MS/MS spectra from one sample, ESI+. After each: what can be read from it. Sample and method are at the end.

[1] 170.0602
170.0600 100 precursor
115.0542 27 C9H7+ loss of C2HNO
142.0651 17 C10H8N+ loss of CO
93.0573 10
55.0543 3
Call: The ion is C11H8NO+. Elutes at 2.8 min.
Chance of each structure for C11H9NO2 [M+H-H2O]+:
  Indoleacrylic acid, O=C(O)C=Cc1c[nH]c2ccccc12 (30%)
  other (70%)

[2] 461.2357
70.0652 100 C4H8N+
115.0867 43 C5H11N2O+
86.0964 38 C5H12N+
113.0710 36 C5H9N2O+
247.1288 30 C10H19N2O5+
72.0808 29 C4H10N+
313.1139 25 C12H17N4O6+ loss of C6H16N2O2
172.1080 25 C7H14N3O2+
215.1142 19 C8H15N4O3+
198.0871 16 C8H12N3O3+
Call: Ion C18H33N6O8+, likely [M+H]+ of C18H32N6O8; structure open. Elutes at 3.1 min.

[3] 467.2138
74.0600 100 C3H8NO+
267.1338 95 C13H19N2O4+
102.0549 74 C4H8NO2+
120.0807 72 C8H10N+
70.0652 69 C4H8N+
166.0862 59 C9H12NO2+
201.0869 49 C8H13N2O4+
173.0922 42 C7H13N2O3+
84.0444 41 C4H6NO+
249.1228 27 C13H17N2O3+
Call: Ion C21H31N4O8+, likely [M+H]+ of C21H30N4O8; structure open. Class: Polypeptides. Elutes at 3.5 min.
Chance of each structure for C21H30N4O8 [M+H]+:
  CC(N)C(=O)NC(CCC(=O)O)C(=O)NC(C(=O)NC(Cc1ccccc1)C(=O)O)C(C)O (46%)
  other (54%)

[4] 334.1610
159.0918 100 C10H11N2+ loss of C3H13NO7
86.0964 64 C5H12N+
317.1132 61
132.0809 51 C9H10N+
144.0807 48 C10H10N+ loss of C3H14N2O7
170.0599 41 C11H8NO+ loss of C2H16N2O6
203.0662 34 C7H11N2O5+ loss of C6H13NO2
175.0713 30 C6H11N2O4+ loss of C7H13NO3
132.1017 27 C6H14NO2+
84.0444 26 C4H6NO+
Call: Ion C13H24N3O7+, likely [M+H]+ of C13H23N3O7; structure open. Elutes at 2.7 min.
Chance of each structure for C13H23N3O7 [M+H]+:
  Ser-Asp-Ile, CCC(C)C(NC(=O)C(CC(=O)O)NC(=O)C(N)CO)C(=O)O (27%)
  Ser-Asp-Leu, CC(C)CC(NC(=O)C(CC(=O)O)NC(=O)C(N)CO)C(=O)O (7%)
  other (66%)

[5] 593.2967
86.0964 100 C5H12N+
593.2951 84 precursor
84.0808 27 C5H10N+
129.1021 15 C6H13N2O+
130.0862 12 C6H12NO2+
147.1127 12 C6H15N2O2+
278.1530 11
104.0529 10 C4H10NS+
70.0652 10 C4H8N+
56.0497 7 C3H6N+
Call: The ion is C24H45N6O9S+. Class: Polypeptides. Elutes at 3.1 min.

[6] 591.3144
120.0808 100 C8H10N+
70.0651 90 C4H8N+
83.0603 54 C4H7N2+
573.3033 45 C28H41N6O7+ loss of H2O
207.1128 39 C11H15N2O2+
208.1079 37 C10H14N3O2+
60.0446 31 C2H6NO+
180.1130 29 C9H14N3O+
181.0970 20 C9H13N2O2+
84.0443 20 C4H6NO+
Call: Ion C28H43N6O8+, likely [M+H]+ of C28H42N6O8; structure open. Class: Polypeptides. Elutes at 4.3 min.
Chance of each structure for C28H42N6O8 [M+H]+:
  CC(C)CC(NC(=O)C(Cc1ccccc1)NC(=O)C(CO)NC(=O)C1CCCN1C(=O)C(N)CCC(N)=O)C(=O)O (in silico) (15%)
  CCC(C)C(NC(=O)C(Cc1ccccc1)NC(=O)C(CO)NC(=O)C1CCCN1C(=O)C(N)CCC(N)=O)C(=O)O (in silico) (3%)
  other (82%)

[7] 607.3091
72.0808 100 C4H10N+
329.1452 39 C13H21N4O6+
86.0964 30 C5H12N+
70.0652 20 C4H8N+
214.1184 13 C9H16N3O3+
442.2293 12 C19H32N5O7+ loss of C9H11NO2
414.2332 12 C18H32N5O6+ loss of C10H11NO3
120.0810 11 C8H10N+
55.0546 9 C4H7+
201.1228 9 C9H17N2O3+
Call: Ion C28H43N6O9+, likely [M+H]+ of C28H42N6O9; structure open. Class: Carboxylic acids and derivatives. Elutes at 4.2 min.
Chance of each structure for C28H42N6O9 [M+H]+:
  CCC(C)C(NC(=O)C(CC(=O)O)NC(=O)C(CC(N)=O)NC(=O)C(N)C(C)C)C(=O)NC(Cc1ccccc1)C(=O)O (in silico) (18%)
  other (82%)

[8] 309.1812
136.0757 100 C8H10NO+ loss of C8H15NO3
86.0964 22 C5H12N+
91.0542 22 C7H7+
146.1176 21 C7H16NO2+ loss of C9H9NO2
119.0491 14 C8H7O+ loss of C8H18N2O3
309.1803 7 precursor
Call: Level 3: related to the [M+H]+ ion of H-Tyr-Leu-OH, CC(C)CC(NC(=O)C(N)Cc1ccc(O)cc1)C(=O)O, with +CH2 (+14.0157 Da). Likely C16H24N2O4, observed as [M+H]+. Most simply one more CH2 (methylated form or homolog), position undetermined. Treat the relationship as a lead only. Elutes at 4.1 min.

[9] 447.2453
72.0808 100 C4H10N+
298.1395 22 C13H20N3O5+ loss of C6H15NO3
144.0655 14 C6H10NO3+
231.1703 14 C11H23N2O3+
199.0715 14 C8H11N2O4+
86.0964 13 C5H12N+
217.0821 9 C8H13N2O5+
189.0869 8 C7H13N2O4+
88.0392 8 C3H6NO2+
70.0652 8 C4H8N+
Call: Ion C19H35N4O8+, likely [M+H]+ of C19H34N4O8; structure open. Elutes at 3.8 min.

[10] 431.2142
70.0652 100 C4H8N+
203.1025 80 C8H15N2O4+
86.0964 18 C5H12N+
201.1235 15 C9H17N2O3+
84.0809 3
141.1024 3
Call: Ion C18H31N4O8+, likely [M+H]+ of C18H30N4O8; structure open. Class: Polypeptides. Elutes at 3.3 min.
Chance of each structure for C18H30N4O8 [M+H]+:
  CCC(C)C(NC(=O)C(N)CC(=O)O)C(=O)N1CCCC1C(=O)NC(CO)C(=O)O (in silico) (11%)
  CC(C)CC(NC(=O)C(N)CC(=O)O)C(=O)N1CCCC1C(=O)NC(CO)C(=O)O (in silico) (6%)
  other (83%)

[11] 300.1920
70.0652 100 C4H8N+
229.1544 38 C11H21N2O3+ loss of C3H5NO
141.1022 16 C7H13N2O+ loss of C7H13NO3
169.0970 16 C8H13N2O2+ loss of C6H13NO2
300.1914 14 precursor
86.0964 3
Call: Ion C14H26N3O4+, likely [M+H]+ of C14H25N3O4; structure open. Elutes at 3.4 min.
Chance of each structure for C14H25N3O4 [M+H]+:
  Ala-Pro-Ile, CCC(C)C(NC(=O)C1CCCN1C(=O)C(C)N)C(=O)O (48%)
  Ala-Pro-Leu, CC(C)CC(NC(=O)C1CCCN1C(=O)C(C)N)C(=O)O (12%)
  other (40%)

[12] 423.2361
70.0652 100 C4H8N+
110.0713 96 C5H8N3+
405.2238 40 C19H29N6O4+ loss of H2O
235.1190 40 C11H15N4O2+ loss of C8H16N2O3
286.1760 22 C13H24N3O4+ loss of C6H7N3O
423.2351 20 precursor
274.1295 15 C13H16N5O2+ loss of C6H15NO3
84.0807 11 C5H10N+
155.0812 9 C7H11N2O2+
86.0964 8 C5H12N+
Call: Ion C19H31N6O5+, likely [M+H]+ of C19H30N6O5; structure open. Class: Polypeptides. Elutes at 3.1 min.
Chance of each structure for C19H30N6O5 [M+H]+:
  CC(C)CC(NC(=O)CNC(=O)C1CCCN1C(=O)C(N)Cc1cnc[nH]1)C(=O)O (in silico) (9%)
  CCC(C)C(NC(=O)CNC(=O)C1CCCN1C(=O)C(N)Cc1cnc[nH]1)C(=O)O (in silico) (6%)
  other (85%)

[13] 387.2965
84.0808 100 C5H10N+
387.2971 57 precursor
70.0652 22 C4H8N+
183.1492 11 C10H19N2O+
72.0808 11 C4H10N+
86.0965 7 C5H12N+
129.1385 5 C7H17N2+
274.2126 5 C13H28N3O3+ loss of C6H11NO
129.1025 5 C6H13N2O+
228.2067 5 C12H26N3O+ loss of C7H13NO3
Call: Ion C19H39N4O4+, likely [M+H]+ of C19H38N4O4; structure open. Elutes at 3.1 min.

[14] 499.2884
70.0651 100 C4H8N+
230.1133 89 C9H16N3O4+
86.0964 51 C5H12N+
129.1022 17 C6H13N2O+
72.0807 11 C4H10N+
343.1966 8 C15H27N4O5+ loss of C7H12N2O2
213.0868 6 C9H13N2O4+
133.0609 5 C4H9N2O3+
110.0712 5 C5H8N3+
157.0970 5 C7H13N2O2+
Call: Ion C22H39N6O7+, likely [M+H]+ of C22H38N6O7; structure open. Elutes at 3.7 min.

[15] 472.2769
70.0651 100 C4H8N+
472.2768 44 precursor
84.0808 37 C5H10N+
244.1649 33 C11H22N3O3+
129.1022 24 C6H13N2O+
86.0963 16 C5H12N+
147.1127 13 C6H15N2O2+
229.1550 12 C11H21N2O3+
201.1234 12 C9H17N2O3+
130.0862 10 C6H12NO2+
Call: The ion is C21H38N5O7+. Class: Polypeptides. Elutes at 2.8 min.

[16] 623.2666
623.2668 100 precursor
84.0808 86 C5H10N+
129.1022 86 C6H13N2O+
240.1331 16
139.0866 13 C7H11N2O+
222.1236 12 C11H16N3O2+
442.1943 12 C18H28N5O8+ loss of C9H11NO3
70.0652 11 C4H8N+
182.0815 10 C9H12NO3+
337.1499 10
Call: Ion C27H39N6O11+, likely [M+H]+ of C27H38N6O11; structure open. Elutes at 2.8 min.
Chance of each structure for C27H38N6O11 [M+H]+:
  NCCCCC(NC(=O)C1CCC(=O)N1)C(=O)NC(CC(=O)O)C(=O)NC(CO)C(=O)NC(Cc1ccc(O)cc1)C(=O)O (in silico) (20%)
  other (80%)

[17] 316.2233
86.0964 100 C5H12N+
157.1335 39 C8H17N2O+ loss of C7H13NO3
188.0705 37
130.0651 34 C9H8N+ loss of C6H22N2O4
185.1284 22 C9H17N2O2+ loss of C6H13NO2
84.0443 20 C4H6NO+
146.0600 19 C9H8NO+ loss of C6H22N2O3
270.1233 15
132.0807 14 C9H10N+ loss of C6H20N2O4
70.0651 12 C4H8N+
Call: Ion C15H30N3O4+, likely [M+H]+ of C15H29N3O4; structure open. Elutes at 4.1 min.
Chance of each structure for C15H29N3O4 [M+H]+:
  Leu-Ala-Leu, CC(C)CC(N)C(=O)NC(C)C(=O)NC(CC(C)C)C(=O)O (13%)
  Leu-Ala-Ile, CCC(C)C(NC(=O)C(C)NC(=O)C(N)CC(C)C)C(=O)O (4%)
  Ile-Ala-Leu, CCC(C)C(N)C(=O)NC(C)C(=O)NC(CC(C)C)C(=O)O (4%)
  Ile-Ala-Ile, CCC(C)C(N)C(=O)NC(C)C(=O)NC(C(=O)O)C(C)CC (3%)
  other (76%)

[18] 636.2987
84.0444 100 C4H6NO+
201.1232 92 C9H17N2O3+
86.0964 90 C5H12N+
101.0709 85 C4H9N2O+
70.0652 74 C4H8N+
120.0807 38 C8H10N+
229.1178 22 C10H17N2O4+
166.0869 17 C9H12NO2+
141.1022 16 C7H13N2O+
83.0605 16 C4H7N2+
Call: Ion C28H42N7O10+, likely [M+H]+ of C28H41N7O10; structure open. Class: Polypeptides. Elutes at 3.9 min.
Chance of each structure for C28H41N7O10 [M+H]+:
  CC(C)CC(NC(=O)C(N)CC(=O)O)C(=O)NC(CCC(N)=O)C(=O)NC(CC(N)=O)C(=O)NC(Cc1ccccc1)C(=O)O (in silico) (20%)
  other (80%)

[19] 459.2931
86.0964 100 C5H12N+
70.0651 26 C4H8N+
311.1709 16 C14H23N4O4+ loss of C6H16N2O2
113.0709 15 C5H9N2O+
72.0807 10 C4H10N+
328.1979 9 C14H26N5O4+ loss of C6H13NO2
143.1180 9 C7H15N2O+
283.1759 6 C13H23N4O3+ loss of C7H16N2O3
69.0699 6 C5H9+
459.2923 6 precursor
Call: Ion C20H39N6O6+, likely [M+H]+ of C20H38N6O6; structure open. Class: Carboxylic acids and derivatives. Elutes at 4.0 min.

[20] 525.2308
70.0651 100 C4H8N+
136.0757 84 C8H10NO+
115.0865 56 C5H11N2O+
182.0811 51 C9H12NO3+
239.1026 51 C11H15N2O4+
113.0710 41 C5H9N2O+
269.1240 37
84.0445 34 C4H6NO+
165.0542 29 C9H9O3+
226.1192 29 C10H16N3O3+
Call: Ion C22H33N6O9+, likely [M+H]+ of C22H32N6O9; structure open. Elutes at 2.0 min.
Chance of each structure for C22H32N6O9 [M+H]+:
  NC(=O)NCCCC(NC(=O)C(N)CCC(=O)O)C(=O)NCC(=O)NC(Cc1ccc(O)cc1)C(=O)O (in silico) (22%)
  other (78%)

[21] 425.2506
110.0713 100 C5H8N3+
209.1033 54 C9H13N4O2+
425.2500 28 precursor
181.1084 27 C8H13N4O+
136.0871 25 C7H10N3+
308.1723 17 C14H22N5O3+ loss of C5H11NO2
290.1607 11 C14H20N5O2+ loss of C5H13NO3
93.0446 8 C5H5N2+
72.0808 8 C4H10N+
164.0819 8 C8H10N3O+
Call: Ion C19H33N6O5+, likely [M+H]+ of C19H32N6O5; structure open. Elutes at 2.7 min.
Chance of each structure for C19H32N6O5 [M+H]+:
  CC(NC(=O)C(N)Cc1cnc[nH]1)C(=O)NC(C(=O)NC(C(=O)O)C(C)C)C(C)C (in silico) (21%)
  other (79%)

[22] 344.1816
86.0963 100 C5H12N+
120.0655 91 C4H10NO3+
84.0443 59 C4H6NO+
74.0600 55 C3H8NO+
70.0651 38 C4H8N+
326.1701 31 C15H24N3O5+ loss of H2O
102.0549 30 C4H8NO2+
197.1284 30 C10H17N2O2+ loss of C5H9NO4
72.0808 27 C4H10N+
56.0497 23 C3H6N+
Call: The ion is C15H26N3O6+. Elutes at 3.6 min.

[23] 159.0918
159.0916 100 precursor
132.0808 83 C9H10N+ loss of HCN
55.9347 30
128.9508 24
130.0652 20 C9H8N+ loss of CH3N
142.0651 15 C10H8N+ loss of NH3
72.9371 12
146.9614 10
135.9453 9
115.0542 9 C9H7+ loss of CH4N2
Call: The ion is C10H11N2+. Possibly formed in the source. Elutes at 2.9 min.

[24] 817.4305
129.1022 100 C6H13N2O+
84.0807 84 C5H10N+
817.4280 36 precursor
186.1235 29 C8H16N3O2+
84.0443 29 C4H6NO+
70.0651 20 C4H8N+
102.0549 15 C4H8NO2+
799.4185 12 C35H59N8O13+ loss of H2O
86.0963 11 C5H12N+
686.3348 8
Call: Ion C35H61N8O14+, likely [M+H]+ of C35H60N8O14; structure open. Elutes at 3.7 min.

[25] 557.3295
70.0651 100 C4H8N+
557.3287 72 precursor
227.1024 28 C10H15N2O4+
199.1075 24 C9H15N2O3+
84.0807 19 C5H10N+
86.0964 14 C5H12N+
129.1023 12 C6H13N2O+
130.0862 9 C6H12NO2+
147.1128 9 C6H15N2O2+
218.1493 8 C9H20N3O3+
Call: Ion C25H45N6O8+, likely [M+H]+ of C25H44N6O8; structure open. Class: Polypeptides. Elutes at 2.8 min.

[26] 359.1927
70.0652 100 C4H8N+
201.1233 61 C9H17N2O3+ loss of C6H10N2O3
84.0808 13 C5H10N+
215.1388 12 C10H19N2O3+ loss of C5H8N2O3
272.0004 5
129.1026 5 C6H13N2O+
72.0809 5 C4H10N+
60.0446 5 C2H6NO+
78.9210 4
Call: Ion C15H27N4O6+, likely [M+H]+ of C15H26N4O6; structure open. Elutes at 2.7 min.

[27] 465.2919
74.0600 100 C3H8NO+
233.1493 84 C10H21N2O4+
132.1020 17 C6H14NO2+
86.0965 16 C5H12N+
56.0497 12 C3H6N+
187.1439 11 C9H19N2O2+
215.1386 9 C10H19N2O3+
398.9149 4
84.0642 3
113.9428 3
Call: The ion is C20H41N4O8+. Elutes at 2.5 min.

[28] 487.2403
70.0651 100 C4H8N+
229.1544 65 C11H21N2O3+
84.0444 20 C4H6NO+
84.0807 15 C5H10N+
86.0963 14 C5H12N+
102.0549 11 C4H8NO2+
129.1023 7 C6H13N2O+
72.0808 4 C4H10N+
167.0815 4
Call: The ion is C21H35N4O9+. Elutes at 3.6 min.

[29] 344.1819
70.0652 100 C4H8N+
231.0974 38 C9H15N2O5+ loss of C6H11NO
344.1814 16 precursor
86.0964 15 C5H12N+
215.1388 6 C10H19N2O3+ loss of C5H7NO3
211.1443 6 C11H19N2O2+ loss of C4H7NO4
183.1496 5 C10H19N2O+ loss of C5H7NO5
84.0444 4 C4H6NO+
216.1425 3
104.0707 3
Call: Ion C15H26N3O6+, likely [M+H]+ of C15H25N3O6; structure open. Class: Polypeptides. Elutes at 3.1 min.
Chance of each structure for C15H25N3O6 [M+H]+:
  Ile-Asp-Pro, CCC(C)C(N)C(=O)NC(CC(=O)O)C(=O)N1CCCC1C(=O)O (49%)
  Leu-Asp-Pro, CC(C)CC(N)C(=O)NC(CC(=O)O)C(=O)N1CCCC1C(=O)O (11%)
  other (40%)

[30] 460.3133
86.0964 100 C5H12N+
460.3129 71 precursor
173.1284 39 C8H17N2O2+
84.0808 30 C5H10N+
147.1129 22 C6H15N2O2+
72.0808 19 C4H10N+
129.1023 17 C6H13N2O+
70.0651 15 C4H8N+
130.0863 14 C6H12NO2+
84.0444 12 C4H6NO+
Call: Ion C21H42N5O6+, likely [M+H]+ of C21H41N5O6; structure open. Class: Polypeptides. Elutes at 3.3 min.

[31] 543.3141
129.1022 100 C6H13N2O+
70.0652 57 C4H8N+
84.0807 55 C5H10N+
543.3137 39 precursor
229.1543 18 C11H21N2O3+
525.3021 13 C24H41N6O7+ loss of H2O
186.1236 9 C8H16N3O2+
297.1553 8
315.1668 5 C13H23N4O5+
84.0442 5 C4H6NO+
Call: Ion C24H43N6O8+, likely [M+H]+ of C24H42N6O8; structure open. Elutes at 2.9 min.
Chance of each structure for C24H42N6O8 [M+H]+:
  CC(C)CC(NC(=O)C1CCCN1C(=O)C(CCCCN)NC(=O)CNC(=O)C(N)CCC(=O)O)C(=O)O (in silico) (9%)
  CCC(C)C(NC(=O)C1CCCN1C(=O)C(CCCCN)NC(=O)CNC(=O)C(N)CCC(=O)O)C(=O)O (in silico) (3%)
  other (88%)

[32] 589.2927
70.0652 100 C4H8N+
86.0964 53 C5H12N+
115.0866 37 C5H11N2O+
84.0444 37 C4H6NO+
113.0708 28 C5H9N2O+
102.0550 22 C4H8NO2+
84.0809 17 C5H10N+
114.0551 17 C5H8NO2+
87.0553 17 C3H7N2O+
589.2969 15 precursor
Call: Ion C23H41N8O10+, likely [M+H]+ of C23H40N8O10; structure open. Elutes at 3.2 min.

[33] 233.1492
86.0964 100 C5H12N+ loss of C5H9NO4
146.1175 78 C7H16NO2+ loss of C3H5NO2
60.0446 57 C2H6NO+ loss of C8H15NO3
173.1283 30 C8H17N2O2+ loss of C2H4O2
233.1492 16 precursor
70.0288 5 C3H4NO+ loss of C7H17NO3
215.1380 4 C10H19N2O3+ loss of H2O
201.1230 4 C9H17N2O3+ loss of CH4O
87.0553 4 C3H7N2O+ loss of C7H14O3
Call: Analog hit: Serylleucine | CC(C)CC(NC(=O)C(N)CO)C(=O)O | [M+H]+ | delta +14.0157 | +CH2. Ion C10H21N2O4+, neutral C10H20N2O4. Reads as one more CH2 (methylated form or homolog). The scaffold is a hypothesis. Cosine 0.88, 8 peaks. Elutes at 3.6 min.

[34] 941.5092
124.0870 100 C6H10N3+
70.0651 67 C4H8N+
941.5083 60 precursor
136.0760 20 C8H10NO+
242.1279 14 C14H16N3O+
209.1034 13 C9H13N4O2+
83.0603 12 C4H7N2+
86.0963 11 C5H12N+
183.1491 11 C10H19N2O+
281.1239 10
Call: Ion C45H69N10O12+, likely [M+H]+ of C45H68N10O12; structure open. Class: Polypeptides. Elutes at 3.9 min.

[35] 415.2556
70.0652 100 C4H8N+
215.1389 84 C10H19N2O3+
86.0964 21 C5H12N+
173.1283 14 C8H17N2O2+
72.0808 9 C4H10N+
60.0446 5 C2H6NO+
201.1229 3
Call: Ion C19H35N4O6+, likely [M+H]+ of C19H34N4O6; structure open. Class: Polypeptides. Elutes at 3.9 min.
Chance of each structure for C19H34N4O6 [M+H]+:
  CCC(C)C(NC(=O)C(N)CO)C(=O)N1CCCC1C(=O)NC(C(=O)O)C(C)C (in silico) (8%)
  CC(C)CC(NC(=O)C(N)CO)C(=O)N1CCCC1C(=O)NC(C(=O)O)C(C)C (in silico) (4%)
  other (88%)

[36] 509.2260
120.0808 100 C8H10N+
86.0964 61 C5H12N+
201.1234 32 C9H17N2O3+
281.1129 17 C13H17N2O5+
279.1696 14 C15H23N2O3+
88.0392 13 C3H6NO2+
229.1186 11 C10H17N2O4+
344.1457 9 C14H22N3O7+ loss of C9H11NO2
166.0861 9 C9H12NO2+
231.0614 8 C8H11N2O6+
Call: Ion C23H33N4O9+, likely [M+H]+ of C23H32N4O9; structure open. Elutes at 4.2 min.

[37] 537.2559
86.0964 100 C5H12N+
120.0808 46 C8H10N+
84.0443 44 C4H6NO+
102.0550 42 C4H8NO2+
277.1174 23 C14H17N2O4+
166.0865 18 C9H12NO2+
215.1391 16 C10H19N2O3+
279.1704 13 C15H23N2O3+
197.1288 12 C10H17N2O2+
259.0925 11 C10H15N2O6+
Call: Ion C25H37N4O9+, likely [M+H]+ of C25H36N4O9; structure open. Elutes at 4.2 min.
Chance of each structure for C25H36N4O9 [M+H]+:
  CCC(C)C(N)C(=O)NC(CCC(=O)O)C(=O)NC(CCC(=O)O)C(=O)NC(Cc1ccccc1)C(=O)O (6%)
  CC(C)CC(NC(=O)C(CCC(=O)O)NC(=O)C(N)CCC(=O)O)C(=O)NC(Cc1ccccc1)C(=O)O (in silico) (5%)
  CC(C)CC(N)C(=O)NC(CCC(=O)O)C(=O)NC(CCC(=O)O)C(=O)NC(Cc1ccccc1)C(=O)O (in silico) (3%)
  other (86%)

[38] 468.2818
70.0651 100 C4H8N+
468.2809 78 precursor
84.0807 35 C5H10N+
86.0964 28 C5H12N+
129.1022 23 C6H13N2O+
244.1654 23 C11H22N3O3+
147.1127 13 C6H15N2O2+
130.0862 13 C6H12NO2+
84.0443 10 C4H6NO+
110.0714 8 C5H8N3+
Call: The ion is C22H38N5O6+. Class: Polypeptides. Elutes at 3.6 min.

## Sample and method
Source: Homo sapiens
Instrument: Q Exactive
This injection: treatment: before Trikafta; clinical group: cystic fibrosis
Data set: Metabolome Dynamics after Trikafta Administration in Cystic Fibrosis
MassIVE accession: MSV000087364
